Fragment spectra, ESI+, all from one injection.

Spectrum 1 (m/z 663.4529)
- (383.141,8) <C22H24O4P+>
- (439.203,30) <C26H32O4P+>
- (440.206,9)
- (495.266,100) <C30H40O4P+>
- (496.270,28)
- (497.272,5)
- (551.329,59) <C34H48O4P+>
- (552.331,23)
- (553.334,6)
- (607.391,36) <C38H56O4P+ loss of C4H8>
- (608.394,15)
- (663.453,12) <C42H64O4P+ (precursor)>
Interpretation: C42H63O4P, seen as [M+H]+. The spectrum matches Tris(2,4-di-tert-butylphenyl)phosphate, CC(C)(C)c1ccc(OP(=O)(Oc2ccc(C(C)(C)C)cc2C(C)(C)C)Oc2ccc(C(C)(C)C)cc2C(C)(C)C)c(C(C)(C)C)c1 (MSI level 2). Class: Organic acids and derivatives > Organic phosphoric acids and derivatives. Retention time: 11.0 min.

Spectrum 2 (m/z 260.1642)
- (147.066,18) <C9H9NO+•>
- (175.062,83) <C10H9NO2+•>
- (188.070,22) <C11H10NO2+ (*CCc1[nH]c2ccccc2c(=O)c1O)>
- (260.164,100) <C16H22NO2+ (precursor)>
Interpretation: 2-heptyl-3-hydroxy-4(1H)-Quinolone, C16H21NO2, [M+H]+, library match (level 2). SMILES CCCCCCCc1[nH]c2ccccc2c(=O)c1O. Belongs to Organoheterocyclic compounds > Quinolines and derivatives. Retention time: 9.6 min.

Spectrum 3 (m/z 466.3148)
- (123.079,15)
- (133.098,15)
- (158.081,21) <C7H12NO3+>
- (199.150,15)
- (209.132,22) <C16H17+>
- (211.145,17)
- (213.163,35) <C16H21+>
- (227.143,55) <C16H19O+>
- (319.242,44) <C24H31+>
- (320.249,26)
- (337.253,88) <C24H33O+>
- (338.255,28)
- (412.285,100) <C26H38NO3+ loss of 3 H2O>
- (430.303,18)
Interpretation: C26H43NO6, [M+H]+: glycocholic acid or an isomer (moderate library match). CC(CCC(=O)NCC(=O)O)C1CCC2C3C(O)CC4CC(O)CCC4(C)C3CC(O)C12C. Class: Lipids and lipid-like molecules / Steroids and steroid derivatives. Retention time: 4.7 min.

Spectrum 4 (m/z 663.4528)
- (383.142,9)
- (439.204,39) <C26H32O4P+>
- (440.206,9)
- (495.266,100) <C30H40O4P+>
- (496.269,30)
- (497.270,5)
- (551.329,49) <C34H48O4P+>
- (552.331,19)
- (553.334,4)
- (607.390,28) <C38H56O4P+ loss of C4H8>
- (608.394,14)
- (663.452,9) <C42H64O4P+ (precursor)>
Interpretation: C42H63O4P, seen as [M+H]+. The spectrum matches Tris(2,4-di-tert-butylphenyl)phosphate, CC(C)(C)c1ccc(OP(=O)(Oc2ccc(C(C)(C)C)cc2C(C)(C)C)Oc2ccc(C(C)(C)C)cc2C(C)(C)C)c(C(C)(C)C)c1 (MSI level 2). Class: Organic acids and derivatives / Organic phosphoric acids and derivatives. Retention time: 11.1 min.

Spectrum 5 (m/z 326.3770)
- (58.062,2)
- (82.942,1)
- (107.084,1)
- (121.062,1)
- (145.014,1)
- (171.116,1)
- (184.205,3) <C12H26N+>
- (186.221,24) <C12H28N+>
- (188.229,1)
- (194.939,1)
- (240.144,1)
- (326.377,100) <C22H48N+ (precursor)>
Interpretation: [M]+ of C22H48N: Didecyl-dimethylammonium, CCCCCCCCCC[N+](C)(C)CCCCCCCCCC, or an isomer much like it. Likely class: Organonitrogen compounds. Retention time: 7.3 min.
Structure candidates for C22H48N [M]+, most likely first: Didecyl-dimethylammonium, CCCCCCCCCC[N+](C)(C)CCCCCCCCCC: 0.33; decyl-dimethyl-(8-methylnonyl)azanium, CCCCCCCCCC[N+](C)(C)CCCCCCCC(C)C: 0.03; not listed: 0.64

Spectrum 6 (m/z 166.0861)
- (77.038,32) <C6H5+ phenyl>
- (79.053,5) <C6H7+ (*c1ccccc1)>
- (91.053,16) <C7H7+ benzyl/tropylium>
- (93.069,6) <C7H9+ (*Cc1ccccc1)>
- (102.045,3)
- (103.054,100) <C8H7+ loss of CH5NO2>
- (104.057,8)
- (105.044,3)
- (118.064,3) <C8H8N+ loss of CH4O2>
- (120.080,58) <C8H10N+ phenylalanine immonium>
- (121.083,5)
Interpretation: Level 2: Phenylalanine | C9H11NO2 | [M+H]+ | NC(Cc1ccccc1)C(=O)O. (Organic acids and derivatives > Carboxylic acids and derivatives). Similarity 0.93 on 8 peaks. Retention time: 0.5 min.

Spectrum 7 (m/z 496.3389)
- (104.107,38) <C5H14NO+>
- (150.007,5)
- (184.072,100) <C5H15NO4P+>
- (185.075,20)
- (250.806,5)
- (258.103,12)
- (271.051,6)
- (291.877,4)
- (311.133,9)
- (313.276,15) <C22H35N+•>
- (321.212,7)
- (478.329,7) <C24H49NO6P+ loss of H2O>
- (480.339,5)
- (496.340,27) <C24H51NO7P+ (precursor)>
Interpretation: [M+H]+ of LPC 16:0, C24H50NO7P (rule-based lipid annotation). The spectrum gives chain length, not branching or attachment site. Retention time: 6.6 min.

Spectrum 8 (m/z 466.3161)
- (158.081,30) <C7H12NO3+>
- (159.117,10) <C12H15+>
- (199.147,15) <C15H19+>
- (209.131,22) <C16H17+>
- (211.147,15) <C16H19+>
- (213.163,28) <C16H21+>
- (225.163,10) <C17H21+>
- (227.142,27) <C16H19O+>
- (319.242,34) <C24H31+>
- (337.252,69) <C24H33O+>
- (338.255,20)
- (412.284,100) <C26H38NO3+ loss of 3 H2O>
- (413.287,24)
- (430.294,11) <C26H40NO4+ loss of 2 H2O>
Interpretation: [M+H]+ of C26H43NO6. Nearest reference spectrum glycocholic acid, CC(CCC(=O)NCC(=O)O)C1CCC2C3C(O)CC4CC(O)CCC4(C)C3CC(O)C12C; the fit is partial, so an isomer is as likely. Alternative with the same formula: glycohyocholic acid (CC(CCC(=O)NCC(=O)O)C1CCC2C3C(O)C(O)C4CC(O)CCC4(C)C3CCC12C). Compound class: Steroids and steroid derivatives. Retention time: 4.6 min.

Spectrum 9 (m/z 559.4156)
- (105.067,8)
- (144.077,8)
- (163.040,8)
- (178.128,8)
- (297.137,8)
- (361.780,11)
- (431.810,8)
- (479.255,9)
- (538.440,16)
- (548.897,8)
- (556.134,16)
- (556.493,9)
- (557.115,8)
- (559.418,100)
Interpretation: No annotation. Retention time: 9.0 min.

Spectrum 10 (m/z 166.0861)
- (77.038,31) <C6H5+ phenyl>
- (79.053,4) <C6H7+ (*c1ccccc1)>
- (91.053,14) <C7H7+ benzyl/tropylium>
- (93.069,6) <C7H9+ (*Cc1ccccc1)>
- (102.045,3)
- (103.053,100) <C8H7+ loss of CH5NO2>
- (104.057,7)
- (118.064,4) <C8H8N+ loss of CH4O2>
- (120.080,52) <C8H10N+ phenylalanine immonium>
Interpretation: Phenylalanine, C9H11NO2, [M+H]+, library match (level 2). SMILES C(N)(Cc1ccccc1)C(=O)O. (Carboxylic acids and derivatives). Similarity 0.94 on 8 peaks. Retention time: 0.6 min.

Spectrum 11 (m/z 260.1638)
- (82.071,2)
- (111.041,2)
- (131.068,4)
- (133.097,4)
- (147.067,16) <C9H9NO+•>
- (162.053,3)
- (174.056,3)
- (175.061,72) <C10H9NO2+•>
- (188.069,18) <C11H10NO2+ (*CCc1[nH]c2ccccc2c(=O)c1O)>
- (260.163,100) <C16H22NO2+ (precursor)>
Interpretation: Neutral formula C16H21NO2 ([M+H]+); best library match 2-heptyl-3-hydroxy-4(1H)-Quinolone, SMILES CCCCCCCc1[nH]c2ccccc2c(=O)c1O. (Organoheterocyclic compounds / Quinolines and derivatives). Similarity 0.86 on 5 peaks. Retention time: 8.8 min.

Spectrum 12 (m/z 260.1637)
- (104.048,4) <C7H6N+>
- (147.066,15)
- (158.057,5)
- (175.062,100) <C10H9NO2+•>
- (188.069,20) <C11H10NO2+ (*CCc1[nH]c2ccccc2c(=O)c1O)>
- (260.164,93) <C16H22NO2+ (precursor)>
Interpretation: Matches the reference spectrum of 2-heptyl-3-hydroxy-4(1H)-Quinolone. Formula C16H21NO2, ion [M+H]+, structure c1(CCCCCCC)[nH]c2ccccc2c(=O)c1O. Class: Organoheterocyclic compounds / Quinolines and derivatives. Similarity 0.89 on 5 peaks. Retention time: 9.2 min.

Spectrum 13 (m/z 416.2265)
- (81.068,8) <C6H9+>
- (99.043,5) <C5H7O2+>
- (102.091,10) <C5H12NO+>
- (115.038,13) <C5H7O3+>
- (123.116,41) <C9H15+>
- (145.048,4) <C6H9O4+>
- (159.065,35) <C7H11O4+>
- (176.091,5) <C7H14NO4+>
- (202.105,16) <C9H16NO4+>
- (216.122,100) <C10H18NO4+>
- (217.127,10)
- (228.126,4)
- (295.194,7)
- (416.228,10) <C20H34NO8+ (precursor)>
Interpretation: C20H34NO8+; most likely C20H33NO8 as [M+H]+. No structure assigned. Retention time: 2.6 min.
Structure candidates for C20H33NO8 [M+H]+, most likely first: COC(=O)CCC(=O)OCCN1C(C)(C)CC(OC(=O)CCC(=O)O)CC1(C)C (in silico): 0.17; not listed: 0.83

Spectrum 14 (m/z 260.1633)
- (84.959,6)
- (104.050,2) <C7H6N+>
- (120.078,3)
- (133.053,3)
- (143.999,3)
- (147.068,18) <C9H9NO+•>
- (158.062,2)
- (162.054,6) <C9H8NO2+ loss of C7H14>
- (175.062,78) <C10H9NO2+•>
- (188.070,8) <C11H10NO2+ loss of C5H12>
- (190.090,3)
- (197.114,3)
- (260.164,100) <C16H22NO2+ (precursor)>
Interpretation: Tentative: 2-heptyl-3-hydroxy-4(1H)-Quinolone (C16H21NO2, [M+H]+), [nH]1c(CCCCCCC)c(O)c(=O)c2ccccc12, or a close isomer. Belongs to Quinolines and derivatives. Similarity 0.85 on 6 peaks. Retention time: 8.1 min.

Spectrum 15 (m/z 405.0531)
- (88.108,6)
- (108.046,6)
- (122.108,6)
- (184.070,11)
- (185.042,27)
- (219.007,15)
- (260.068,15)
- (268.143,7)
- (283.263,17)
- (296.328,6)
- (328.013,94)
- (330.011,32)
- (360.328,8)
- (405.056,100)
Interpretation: No annotation. Retention time: 9.3 min.

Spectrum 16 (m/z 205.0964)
- (84.957,6)
- (91.052,22)
- (103.054,8)
- (115.053,56) <C9H7+ loss of C2H6N2O2>
- (117.056,25) <C8H7N+•>
- (118.064,100) <C8H8N+ (*c1c[nH]c2ccccc12)>
- (127.053,7)
- (130.063,29)
- (132.080,27) <C9H10N+ (*Cc1c[nH]c2ccccc12)>
- (143.072,64) <C10H9N+•>
- (144.079,35)
- (146.058,31)
- (170.060,6)
- (188.070,4)
Interpretation: [M+H]+, C11H12N2O2, NC(Cc1c[nH]c2ccccc12)C(=O)O, Tryptophan [level 2]. Class: Organoheterocyclic compounds > Indoles and derivatives. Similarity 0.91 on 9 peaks. Retention time: 1.3 min.

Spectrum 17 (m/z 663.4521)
- (383.140,8) <C22H24O4P+>
- (439.203,38) <C26H32O4P+>
- (495.266,100) <C30H40O4P+>
- (496.270,33)
- (497.274,6)
- (551.329,70) <C34H48O4P+>
- (552.331,26)
- (553.333,5)
- (607.391,37) <C38H56O4P+ loss of C4H8>
- (608.393,17)
- (609.398,4)
- (663.452,12) <C42H64O4P+ (precursor)>
Interpretation: [M+H]+ of Tris(2,4-di-tert-butylphenyl)phosphate (C42H63O4P); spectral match. CC(C)(C)c1ccc(OP(=O)(Oc2ccc(C(C)(C)C)cc2C(C)(C)C)Oc2ccc(C(C)(C)C)cc2C(C)(C)C)c(C(C)(C)C)c1. (Organic acids and derivatives > Organic phosphoric acids and derivatives). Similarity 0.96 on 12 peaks. Retention time: 11.1 min.

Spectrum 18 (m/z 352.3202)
- (81.068,49) <C6H9+>
- (93.068,44)
- (95.085,100) <C7H11+>
- (107.084,19) <C8H11+>
- (109.100,34) <C8H13+>
- (121.100,18) <C9H13+>
- (123.116,24) <C9H15+>
- (133.101,22) <C10H13+>
- (142.159,94) <C9H20N+>
- (151.147,22) <C11H19+>
- (156.174,35) <C10H22N+>
- (161.130,24)
- (196.168,19) <C12H22NO+>
- (210.185,36) <C13H24NO+>
Interpretation: The ion is C22H42NO2+. Retention time: 8.1 min.

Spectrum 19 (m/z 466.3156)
- (158.081,21) <C7H12NO3+>
- (199.147,12) <C15H19+>
- (209.132,21) <C16H17+>
- (211.147,10) <C16H19+>
- (213.163,18) <C16H21+>
- (225.164,8) <C17H21+>
- (227.142,25) <C16H19O+>
- (241.194,8) <C18H25+>
- (319.240,35) <C24H31+>
- (320.243,9)
- (337.252,67) <C24H33O+>
- (338.255,16)
- (412.284,100) <C26H38NO3+ loss of 3 H2O>
- (413.285,23)
Interpretation: [M+H]+ of C26H43NO6. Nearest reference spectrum glycocholic acid, CC(CCC(=O)NCC(=O)O)C1CCC2C3C(O)CC4CC(O)CCC4(C)C3CC(O)C12C; the fit is partial, so an isomer is as likely. Alternative with the same formula: glycohyocholic acid (CC(CCC(=O)NCC(=O)O)C1CCC2C3C(O)C(O)C4CC(O)CCC4(C)C3CCC12C). Compound class: Lipids and lipid-like molecules > Steroids and steroid derivatives. Retention time: 4.6 min.

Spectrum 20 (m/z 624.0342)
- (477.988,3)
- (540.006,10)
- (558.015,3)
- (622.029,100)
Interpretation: Not annotated. Retention time: 6.0 min.

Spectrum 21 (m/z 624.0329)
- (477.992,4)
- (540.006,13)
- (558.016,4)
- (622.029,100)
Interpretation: Unassigned. Retention time: 4.4 min.

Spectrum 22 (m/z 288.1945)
- (69.069,3) <C5H9+>
- (116.070,3)
- (132.042,3)
- (146.060,12) <C9H8NO+>
- (175.062,75) <C10H9NO2+•>
- (186.053,30)
- (188.071,18) <C11H10NO2+>
- (202.084,6) <C12H12NO2+ loss of C6H14>
- (222.181,3)
- (240.234,2)
- (284.330,6)
- (286.181,22)
- (288.195,100) <C18H26NO2+ (precursor)>
Interpretation: The ion is C18H26NO2+. Likely class: Quinolines and derivatives. Retention time: 10.8 min.

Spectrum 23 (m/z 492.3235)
- (108.078,7)
- (123.040,9)
- (251.045,43) <C12H12O4P+>
- (258.277,7) <C16H36NO+>
- (305.086,7)
- (307.109,66) <C16H20O4P+>
- (318.793,8)
- (363.171,100) <C20H28O4P+>
- (418.369,11)
- (419.233,31) <C24H36O4P+ loss of C4H11N>
- (431.347,9)
- (441.216,20)
- (475.292,17) <C28H44O4P+ loss of NH3>
- (485.368,7)
Interpretation: The ion is C28H47NO4P+. Another ion of the same compound would help confirm this. Retention time: 9.5 min.

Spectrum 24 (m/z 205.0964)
- (84.959,8)
- (91.053,28) <C7H7+>
- (103.053,5)
- (115.054,32) <C9H7+ loss of C2H6N2O2>
- (118.064,100) <C8H8N+ (*c1c[nH]c2ccccc12)>
- (128.048,5)
- (130.064,29) <C9H8N+ indolylmethyl (quinolinium)>
- (132.079,32)
- (140.049,7)
- (143.072,58) <C10H9N+•>
- (144.079,31) <C10H10N+ loss of CH3NO2>
- (146.058,44)
- (159.091,5)
- (170.059,13)
Interpretation: Level 2: Tryptophan | C11H12N2O2 | [M+H]+ | NC(Cc1c[nH]c2ccccc12)C(=O)O. Belongs to Organoheterocyclic compounds > Indoles and derivatives. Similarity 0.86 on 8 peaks. Retention time: 1.3 min.

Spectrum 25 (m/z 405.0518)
- (94.075,5)
- (129.058,5)
- (152.061,6)
- (185.040,28) <C12H9S+>
- (205.195,6)
- (219.003,38) <C12H8ClS+>
- (260.067,6)
- (262.078,18) <C18H14S+•>
- (296.045,14)
- (328.014,85) <C18H13ClS2+•>
- (329.018,31)
- (332.011,6)
- (403.251,6)
- (405.050,100) <C24H18ClS2+ (precursor)>
Interpretation: C24H18ClS2+; most likely C24H18ClS2 as [M]+. No structure assigned. Likely class: Thioethers. Retention time: 9.7 min.
Structure candidates for C24H18ClS2 [M]+, most likely first: Clc1ccc(Sc2ccc([S+](c3ccccc3)c3ccccc3)cc2)cc1 (in silico): 0.15; (4-chlorophenyl)-phenyl-(4-phenylsulfanylphenyl)sulfanium, Clc1ccc([S+](c2ccccc2)c2ccc(Sc3ccccc3)cc2)cc1: 0.06; not listed: 0.79

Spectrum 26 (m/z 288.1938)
- (80.945,6)
- (120.083,6)
- (146.058,19) <C9H8NO+>
- (175.062,86) <C10H9NO2+•>
- (184.889,5)
- (188.069,19) <C11H10NO2+>
- (200.107,3)
- (202.873,3)
- (211.108,4)
- (230.858,4)
- (285.301,4)
- (286.175,16)
- (288.195,100) <C18H26NO2+ (precursor)>
Interpretation: The ion is C18H26NO2+. Likely class: Quinolines and derivatives. Retention time: 10.0 min.

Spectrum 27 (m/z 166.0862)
- (77.038,27) <C6H5+ phenyl>
- (79.053,6) <C6H7+ (*c1ccccc1)>
- (91.053,14) <C7H7+ benzyl/tropylium>
- (93.069,6) <C7H9+ (*Cc1ccccc1)>
- (102.045,3)
- (103.054,100) <C8H7+ loss of CH5NO2>
- (104.057,8)
- (119.071,3)
- (120.080,54) <C8H10N+ phenylalanine immonium>
- (121.083,5)
Interpretation: Level 2: Phenylalanine | C9H11NO2 | [M+H]+ | NC(Cc1ccccc1)C(=O)O. Belongs to Carboxylic acids and derivatives. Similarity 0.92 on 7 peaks. Retention time: 0.6 min.

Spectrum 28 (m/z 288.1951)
- (101.947,3)
- (130.063,11)
- (135.063,4)
- (146.058,10) <C9H8NO+>
- (163.098,4)
- (175.061,79) <C10H9NO2+•>
- (186.053,29)
- (188.070,24) <C11H10NO2+>
- (200.077,7)
- (202.081,8)
- (206.973,4)
- (230.115,4)
- (286.178,12)
- (288.195,100) <C18H26NO2+ (precursor)>
Interpretation: The ion is C18H26NO2+. Likely class: Quinolines and derivatives. Retention time: 10.1 min.

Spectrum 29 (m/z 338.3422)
- (69.069,64) <C5H9+>
- (81.069,52) <C6H9+>
- (83.084,100) <C6H11+>
- (93.069,61) <C7H9+>
- (95.085,74) <C7H11+>
- (97.100,98) <C7H13+>
- (100.075,65) <C5H10NO+>
- (107.085,68) <C8H11+>
- (109.101,42) <C8H13+>
- (111.080,41) <C7H11O+>
- (114.091,48) <C6H12NO+>
- (121.100,73) <C9H13+>
- (135.116,67) <C10H15+>
- (149.132,48) <C11H17+>
Interpretation: The ion is C22H44NO+. Likely class: Fatty Acyls. Retention time: 10.2 min.

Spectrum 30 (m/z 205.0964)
- (84.959,7)
- (91.052,34)
- (115.053,44) <C9H7+ loss of C2H6N2O2>
- (116.059,9)
- (118.065,100) <C8H8N+ (*c1c[nH]c2ccccc12)>
- (127.052,11)
- (130.064,38) <C9H8N+ indolylmethyl (quinolinium)>
- (132.080,17) <C9H10N+ (*Cc1c[nH]c2ccccc12)>
- (143.072,99) <C10H9N+•>
- (144.078,35)
- (146.059,45) <C9H8NO+ loss of C2H5NO>
- (155.057,7)
- (159.089,7)
- (170.060,14) <C11H8NO+ loss of H2O + NH3>
Interpretation: C11H12N2O2, seen as [M+H]+. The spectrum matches Tryptophan, c1ccc2[nH]cc(CC(N)C(=O)O)c2c1 (MSI level 2). Class: Organoheterocyclic compounds / Indoles and derivatives. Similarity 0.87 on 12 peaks. Retention time: 1.2 min.

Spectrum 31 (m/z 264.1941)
- (104.048,3)
- (120.042,20)
- (137.047,100) <C7H7NO2+•>
- (146.061,5)
- (152.071,44) <C8H10NO2+>
- (175.060,9)
- (260.164,6)
- (261.167,9)
Interpretation: C16H26NO2+; most likely C16H25NO2 as [M+H]+. No structure assigned. Likely class: Benzene and substituted derivatives. Retention time: 7.8 min.
Structure candidates for C16H25NO2 [M+H]+, most likely first: 2-ethylhexyl 4-(methylamino)benzoate, CCCCC(CC)COC(=O)c1ccc(NC)cc1: 0.30; octan-2-yl 4-(methylamino)benzoate, CCCCCCC(C)OC(=O)c1ccc(NC)cc1: 0.08; not listed: 0.62

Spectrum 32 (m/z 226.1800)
- (67.053,40) <C5H7+>
- (79.053,85) <C6H7+>
- (81.069,88) <C6H9+>
- (91.053,100) <C7H7+>
- (93.069,59) <C7H9+>
- (95.084,74) <C7H11+>
- (105.069,59) <C8H9+>
- (107.084,44)
- (116.059,16)
- (117.068,27) <C9H9+>
- (121.100,22) <C9H13+>
- (131.085,90) <C10H11+ loss of C3H13NO2>
- (145.101,36) <C11H13+ loss of C2H11NO2>
- (173.133,16) <C13H17+ loss of 2 H2O + NH3>
Interpretation: The ion is C13H24NO2+. Retention time: 9.1 min.

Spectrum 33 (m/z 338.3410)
- (83.085,26) <C6H11+>
- (88.075,9) <C4H10NO+>
- (97.100,33) <C7H13+>
- (107.088,15)
- (111.116,12) <C8H15+>
- (114.091,17) <C6H12NO+>
- (121.101,18) <C9H13+>
- (125.095,22) <C8H13O+>
- (135.116,17) <C10H15+>
- (138.129,8)
- (256.261,9) <C16H34NO+ loss of C6H10>
- (284.297,8)
- (296.328,27) <C20H42N+ loss of C2H2O>
- (338.341,100) <C22H44NO+ (precursor)>
Interpretation: C22H44NO+; most likely C22H43NO as [M+H]+. No structure assigned. Retention time: 10.5 min.

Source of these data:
MS platform: impact
Study design: Pseudomonas aeruginosa PAO1 was grown statically for 72 h in synthetic cystic fibrosis sputum medium (SCFM1) with or without 0.5% porcine gastric mucin. The study asks how mucin changes secondary metabolite production, including siderophores. Uninoculated medium controls and standard mixes were also run.
Sample metadata: medium: SCFM1; time: 72 h; run type: medium control
Data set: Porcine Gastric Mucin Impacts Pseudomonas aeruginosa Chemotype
Keywords: mucin, porcine gastric mucin, artificial sputum medium, ASM
Accession: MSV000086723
